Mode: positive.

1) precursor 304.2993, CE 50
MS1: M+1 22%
strong (>30%): 58.0651 [C3H8N+] 91.0542 [C7H7+] 304.2998 [C21H38N+ precursor]
medium (5-30%): 212.2372 [C14H30N+]
weak (<5%): 125.1131 292.7505
Result: Composition C21H38N+; not identified further. Likely class: Benzene and substituted derivatives. Estimated probability 1.00. tR 3.0 min.

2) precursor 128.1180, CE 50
strong (>30%): 82.0651 [C5H8N+] 111.0914 [C6H11N2+]
medium (5-30%): 85.0758 [C4H9N2+]
Result: Likely formula C6H13N3 ([M+H]+, ion C6H14N3+). Estimated probability 0.92. tR 3.0 min.

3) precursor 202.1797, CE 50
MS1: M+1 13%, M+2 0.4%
strong (>30%): 62.0600 [C2H8NO+] 102.0912 [C5H12NO+] 202.1800 [C11H24NO2+ precursor]
medium (5-30%): 57.0699 [C4H9+] 84.0809 [C5H10N+ tetrahydropyridinium (piperidine type)] 85.0647 [C5H9O+]
weak (<5%): 72.0614 81.0696 [C6H9+] 83.0854 [C6H11+] 123.1169 [C9H15+] 146.1174 [C7H16NO2+]
Result: [M+H]+ of 4-Hydroxy-1-(2-hydroxyethyl)-2,2,6,6-tetramethylpiperidine (C11H23NO2); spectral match. C(CO)N1C(C)(C)CC(O)CC1(C)C. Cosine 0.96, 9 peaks. tR 3.0 min.

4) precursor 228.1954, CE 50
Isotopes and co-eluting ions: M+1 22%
strong (>30%): 53.9891 67.0544 [C5H7+] 78.0334 [C5H4N+] 81.0699 [C6H9+] 82.0435 95.0858 [C7H11+]
Result: Composition C13H26NO2+; not identified further. Estimated probability 1.00. tR 3.0 min.

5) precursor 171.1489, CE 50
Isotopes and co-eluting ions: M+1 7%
strong (>30%): 46.0652 [C2H8N+] 55.0543 [C4H7+] 72.0445 [C3H6NO+] 89.0711 [C3H9N2O+] 171.1500 [C9H19N2O+ precursor]
medium (5-30%): 138.8496
Result: [M+H]+ of C9H18N2O: 3-Cyclohexyl-1,1-dimethylurea, CN(C)C(=O)NC1CCCCC1. Likely class: Organic carbonic acids and derivatives. Estimated probability 0.91. tR 3.0 min.
Structure candidates for C9H18N2O [M+H]+, most likely first: 3-Cyclohexyl-1,1-dimethylurea, CN(C)C(=O)NC1CCCCC1: 0.91; not listed: 0.09

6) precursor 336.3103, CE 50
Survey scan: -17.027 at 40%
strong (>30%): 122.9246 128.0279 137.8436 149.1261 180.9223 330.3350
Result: Unknown. tR 3.1 min.

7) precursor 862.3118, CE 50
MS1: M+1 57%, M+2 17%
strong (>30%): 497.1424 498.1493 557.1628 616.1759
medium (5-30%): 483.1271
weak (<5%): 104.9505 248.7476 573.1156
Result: No confident match or formula. tR 3.1 min.

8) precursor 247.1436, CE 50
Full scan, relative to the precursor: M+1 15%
strong (>30%): 60.0807 [C3H10N+ protonated trimethylamine] 118.0651 [C8H8N+ (piece *c1c[nH]c2ccccc12)] 146.0600 [C9H8NO+] 188.0705 [C11H10NO2+]
medium (5-30%): 143.0727 144.0808 [C10H10N+] 170.0599 [C11H8NO+]
weak (<5%): 117.0697 [C9H9+] 142.0654 [C10H8N+]
Result: Neutral formula C14H18N2O2 ([M+H]+); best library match Hypaphorine, SMILES C[N+](C)(C)C(Cc1c[nH]c2ccccc12)C(=O)[O-]. Class: Carboxylic acids and derivatives. tR 3.1 min.

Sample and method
MS platform: Thermo Orbitrap Exploris 240
Sample: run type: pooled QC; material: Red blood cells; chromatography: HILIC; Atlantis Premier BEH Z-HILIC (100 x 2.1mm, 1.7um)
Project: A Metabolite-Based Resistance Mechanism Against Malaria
